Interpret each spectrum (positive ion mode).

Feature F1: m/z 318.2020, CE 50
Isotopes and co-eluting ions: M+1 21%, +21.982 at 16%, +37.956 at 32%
173.129 (40, C8H17N2O2+), 159.113 (76, C7H15N2O2+), 128.108 (5, C7H14NO+), 114.091 (16, C6H12NO+), 101.071 (4, C4H9N2O+), 87.055 (13, C3H7N2O+), 86.096 (35, C5H12N+), 74.060 (11, C3H8NO+), 72.081 (100, C4H10N+), 60.044 (37, C2H6NO+), 56.050 (4, C3H6N+), 55.054 (10, C4H7+)
ID: Ion C14H28N3O5+, likely [M+H]+ of C14H27N3O5; structure open. Class: Carboxylic acids and derivatives. Retention time: 5.0 min.
Chance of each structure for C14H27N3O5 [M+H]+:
Ser-Val-Leu, CC(C)CC(NC(=O)C(NC(=O)C(N)CO)C(C)C)C(=O)O: 0.12
Ser-Leu-Val, CC(C)CC(NC(=O)C(N)CO)C(=O)NC(C(=O)O)C(C)C: 0.06
Ser-Val-Ile, CCC(C)C(NC(=O)C(NC(=O)C(N)CO)C(C)C)C(=O)O: 0.04
something else: 0.78

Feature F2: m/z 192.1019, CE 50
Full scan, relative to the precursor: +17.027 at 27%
192.101 (27, C11H14NO2+ precursor), 146.096 (66, C10H12N+ (loss of CH2O2)), 131.074 (5), 129.070 (12, C10H9+ (loss of CH5NO2)), 119.073 (19, C8H9N+•), 118.065 (13, C8H8N+ (loss of C3H6O2)), 117.057 (4), 105.070 (100, C8H9+ (loss of C3H5NO2)), 103.054 (11, C8H7+ (loss of C3H7NO2)), 91.054 (9, C7H7+), 79.054 (7, C6H7+), 44.049 (6, C2H6N+)
ID: Ion formula C11H14NO2+; adduct and structure open. Retention time: 5.0 min.

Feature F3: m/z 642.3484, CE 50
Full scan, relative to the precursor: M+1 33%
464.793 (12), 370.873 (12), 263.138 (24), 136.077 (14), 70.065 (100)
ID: Not annotated. Retention time: 5.1 min.

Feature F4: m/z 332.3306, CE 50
332.331 (40, C23H42N+ precursor), 240.268 (27, C16H34N+ (loss of C7H8)), 187.144 (15), 175.087 (5), 173.128 (7), 158.060 (6), 101.071 (4), 91.054 (100, C7H7+), 86.096 (47, C5H12N+), 84.044 (5), 74.060 (13), 72.081 (14, C4H10N+), 69.070 (5, C5H9+), 58.065 (45, C3H8N+)
ID: Ion C23H42N+, likely [M]+ of C23H42N; structure open. Class: Benzene and substituted derivatives. Retention time: 5.0 min.
Chance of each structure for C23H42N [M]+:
benzyl-dodecyl-diethylazanium, CCCCCCCCCCCC[N+](CC)(CC)Cc1ccccc1: 0.17
Benzyl-dimethyl-tetradecylammonium, CCCCCCCCCCCCCC[N+](C)(C)Cc1ccccc1: 0.07
something else: 0.76

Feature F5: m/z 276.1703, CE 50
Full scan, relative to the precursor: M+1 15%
276.171 (18, C15H22N3O2+ precursor), 259.144 (97, C15H19N2O2+ (loss of NH3)), 231.149 (28, C14H19N2O+ (loss of CH3NO)), 203.082 (9, C11H11N2O2+ (loss of C4H11N)), 186.128 (15, C13H16N+ (loss of C2H6N2O2)), 175.086 (41, C10H11N2O+), 147.091 (6, C9H11N2+), 130.065 (14, C9H8N+), 129.102 (7, C6H13N2O+), 120.081 (72, C8H10N+), 113.034 (10, C4H5N2O2+), 112.075 (18, C6H10NO+), 91.054 (100, C7H7+), 84.081 (70, C5H10N+), 67.054 (6, C5H7+)
ID: Ion C15H22N3O2+, likely [M+H]+ of C15H21N3O2; structure open. Class: Carboxylic acids and derivatives. Retention time: 5.1 min.
Chance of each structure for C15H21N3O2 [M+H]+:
3-(4-aminobutyl)-6-benzylpiperazine-2,5-dione, NCCCCC1NC(=O)C(Cc2ccccc2)NC1=O: 0.17
CC(C)(N)CC1NC(=O)C(Cc2ccccc2)NC1=O (in silico): 0.05
something else: 0.78

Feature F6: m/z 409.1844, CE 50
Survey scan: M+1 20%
409.185 (54, C17H30KN4O5+ precursor), 310.119 (20, C15H19KN4O+•), 121.084 (84), 120.081 (100, C8H10N+), 117.970 (18), 87.100 (19), 86.097 (65, C5H12N+), 66.955 (16)
ID: Ion C17H30KN4O5+, likely [M+K]+ of C17H30N4O5; structure open. Class: Polypeptides. Another ion of the same compound would help confirm this. Retention time: 5.0 min.

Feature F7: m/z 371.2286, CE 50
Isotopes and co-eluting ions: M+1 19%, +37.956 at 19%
254.161 (6), 195.113 (5, C10H15N2O2+), 169.133 (5, C9H17N2O+), 155.081 (42, C7H11N2O2+), 127.086 (58, C6H11N2O+), 118.086 (10, C5H12NO2+), 72.081 (17, C4H10N+), 70.065 (100, C4H8N+)
ID: Ion C17H31N4O5+, likely [M+H]+ of C17H30N4O5; structure open. Class: Polypeptides. Retention time: 5.1 min.
Chance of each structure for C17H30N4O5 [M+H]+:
CC(C)C(NC(=O)C(NC(=O)C1CCCN1C(=O)CN)C(C)C)C(=O)O (in silico): 0.22
something else: 0.78

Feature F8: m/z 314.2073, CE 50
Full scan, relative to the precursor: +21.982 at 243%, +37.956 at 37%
255.170 (16, C13H23N2O3+ (loss of C2H5NO)), 197.018 (7), 171.150 (20, C9H19N2O+), 169.135 (16), 116.071 (43, C5H10NO2+), 112.113 (10, C7H14N+), 96.081 (23, C6H10N+), 86.097 (18, C5H12N+), 72.081 (89, C4H10N+), 70.065 (100, C4H8N+)
ID: Ion C15H28N3O4+, likely [M+H]+ of C15H27N3O4; structure open. Class: Carboxylic acids and derivatives. Retention time: 5.0 min.
Chance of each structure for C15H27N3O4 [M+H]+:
Val-Val-Pro, CC(C)C(N)C(=O)NC(C(=O)N1CCCC1C(=O)O)C(C)C: 0.45
something else: 0.55

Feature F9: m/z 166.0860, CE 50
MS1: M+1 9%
120.081 (100, C8H10N+ (loss of CH2O2)), 103.054 (13, C8H7+ (loss of CH5NO2))
ID: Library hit: Phenylalanine; C9H11NO2; [M+H]+; NC(Cc1ccccc1)C(=O)O. Belongs to Carboxylic acids and derivatives. Retention time: 5.1 min.

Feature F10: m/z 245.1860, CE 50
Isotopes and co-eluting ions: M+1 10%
86.096 (100, C5H12N+), 70.065 (5, C4H8N+), 69.070 (9, C5H9+), 61.011 (6)
ID: Ion C12H25N2O3+, likely [M+H]+ of C12H24N2O3; structure open. Class: Carboxylic acids and derivatives. Retention time: 5.1 min.

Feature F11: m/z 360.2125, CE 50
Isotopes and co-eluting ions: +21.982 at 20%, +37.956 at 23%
201.124 (4), 199.181 (8, C11H23N2O+), 197.128 (4, C10H17N2O2+), 86.096 (100, C5H12N+), 84.044 (8, C4H6NO+), 72.081 (15, C4H10N+), 70.065 (22, C4H8N+), 69.070 (4, C5H9+)
ID: Ion C16H30N3O6+, likely [M+H]+ of C16H29N3O6; structure open. Retention time: 5.0 min.

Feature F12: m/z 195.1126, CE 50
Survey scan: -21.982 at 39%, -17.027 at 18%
195.113 (100, C10H15N2O2+ precursor), 167.118 (31, C9H15N2O+ (loss of CO)), 154.074 (4), 125.071 (33, C6H9N2O+ (loss of C4H6O)), 122.096 (7, C8H12N+ (loss of C2H3NO2)), 98.060 (31, C5H8NO+ (loss of C5H7NO)), 97.076 (2, C5H9N2+ (loss of C5H6O2)), 82.065 (2, C5H8N+), 70.065 (47, C4H8N+)
ID: Ion formula C10H15N2O2+; adduct and structure open. Class: Carboxylic acids and derivatives. Retention time: 5.0 min.

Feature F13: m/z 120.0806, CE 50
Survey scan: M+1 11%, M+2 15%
120.081 (100, C8H10N+ precursor), 103.054 (48, C8H7+ (loss of NH3)), 93.070 (9, C7H9+ (loss of HCN)), 91.054 (6, C7H7+ (loss of CH3N)), 77.038 (3, C6H5+ (loss of C2H5N))
ID: Ion formula C8H10N+; adduct and structure open. Possibly formed in the source. Retention time: 5.0 min.

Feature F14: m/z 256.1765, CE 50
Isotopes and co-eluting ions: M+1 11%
256.177 (45, C11H22N5O2+ precursor), 239.150 (11, C11H19N4O2+ (loss of NH3)), 197.129 (100, C10H17N2O2+ (loss of CH5N3)), 169.134 (45, C9H17N2O+ (loss of C2H5N3O)), 152.107 (13, C9H14NO+), 127.087 (7, C6H11N2O+), 124.112 (8, C8H14N+), 99.092 (6, C5H11N2+), 98.060 (31, C5H8NO+), 72.081 (10, C4H10N+), 71.049 (5, C4H7O+), 70.065 (7, C4H8N+), 60.055 (4)
ID: Ion formula C11H22N5O2+; adduct and structure open. Class: Carboxylic acids and derivatives. Retention time: 5.0 min.

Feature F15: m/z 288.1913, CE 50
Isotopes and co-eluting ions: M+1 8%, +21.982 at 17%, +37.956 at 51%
143.118 (59, C7H15N2O+), 129.103 (11, C6H13N2O+), 86.096 (100, C5H12N+), 75.055 (14, C2H7N2O+), 72.081 (43, C4H10N+), 70.065 (6, C4H8N+), 69.070 (12, C5H9+), 55.054 (5, C4H7+)
ID: Ion C13H26N3O4+, likely [M+H]+ of C13H25N3O4; structure open. Retention time: 5.0 min.
Chance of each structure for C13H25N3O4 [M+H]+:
Gly-Ile-Val, CCC(C)C(NC(=O)CN)C(=O)NC(C(=O)O)C(C)C: 0.23
Gly-Leu-Val, CC(C)CC(NC(=O)CN)C(=O)NC(C(=O)O)C(C)C: 0.07
something else: 0.70

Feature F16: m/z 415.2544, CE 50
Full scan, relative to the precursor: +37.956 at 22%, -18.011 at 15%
199.108 (6, C9H15N2O3+), 197.129 (6, C10H17N2O2+), 171.113 (10, C8H15N2O2+), 169.133 (12, C9H17N2O+), 86.097 (5, C5H12N+), 74.060 (9, C3H8NO+), 72.081 (29, C4H10N+), 70.065 (100, C4H8N+)
ID: Ion C19H35N4O6+, likely [M+H]+ of C19H34N4O6; structure open. Class: Polypeptides. Retention time: 5.0 min.
Chance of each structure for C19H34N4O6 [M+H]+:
CC(C)C(NC(=O)C(NC(=O)C1CCCN1C(=O)C(N)C(C)O)C(C)C)C(=O)O (in silico): 0.21
something else: 0.79

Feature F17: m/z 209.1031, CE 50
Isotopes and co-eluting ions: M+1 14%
209.103 (44, C9H13N4O2+ precursor), 192.077 (8, C9H10N3O2+ (loss of NH3)), 181.134 (8), 181.109 (18, C8H13N4O+ (loss of CO)), 166.061 (13, C7H8N3O2+ (loss of C2H5N)), 154.074 (14, C7H10N2O2+•), 136.087 (37, C7H10N3+ (loss of C2H3NO2)), 125.071 (51, C6H9N2O+ (loss of C3H4N2O)), 112.087 (5, C5H10N3+ (loss of C4H3NO2)), 110.071 (100, C5H8N3+ (loss of C4H5NO2)), 98.060 (5, C5H8NO+), 95.060 (8, C5H7N2+), 84.081 (19, C5H10N+), 84.044 (5, C4H6NO+), 83.060 (7, C4H7N2+), 82.053 (29), 81.045 (5, C4H5N2+), 70.065 (54, C4H8N+)
ID: Ion formula C9H13N4O2+; adduct and structure open. Class: Carboxylic acids and derivatives. Retention time: 5.0 min.

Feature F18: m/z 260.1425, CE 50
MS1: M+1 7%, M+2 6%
260.143 (11, C11H22N3O2S+ precursor), 243.116 (45, C11H19N2O2S+ (loss of NH3)), 195.113 (100, C10H15N2O2+ (loss of CH7NS)), 177.102 (10, C10H13N2O+ (loss of CH9NOS)), 167.118 (16, C9H15N2O+ (loss of C2H7NOS)), 167.081 (5, C8H11N2O2+ (loss of C3H11NS)), 150.091 (6, C9H12NO+), 139.086 (43, C7H11N2O+), 139.050 (7, C6H7N2O2+), 129.102 (5, C6H13N2O+), 112.076 (6, C6H10NO+), 111.092 (4, C6H11N2+), 111.055 (8, C5H7N2O+), 104.053 (4, C4H10NS+), 85.039 (4, C3H5N2O+), 84.081 (28, C5H10N+), 84.044 (12, C4H6NO+), 67.054 (5, C5H7+), 61.010 (6, C2H5S+), 56.049 (6, C3H6N+)
ID: Ion C11H22N3O2S+, likely [M+H]+ of C11H21N3O2S; structure open. Retention time: 5.1 min.

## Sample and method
Acquired on: Thermo Orbitrap Exploris 240
Run type: pooled QC
Sample: material: Bacterial cells
Title: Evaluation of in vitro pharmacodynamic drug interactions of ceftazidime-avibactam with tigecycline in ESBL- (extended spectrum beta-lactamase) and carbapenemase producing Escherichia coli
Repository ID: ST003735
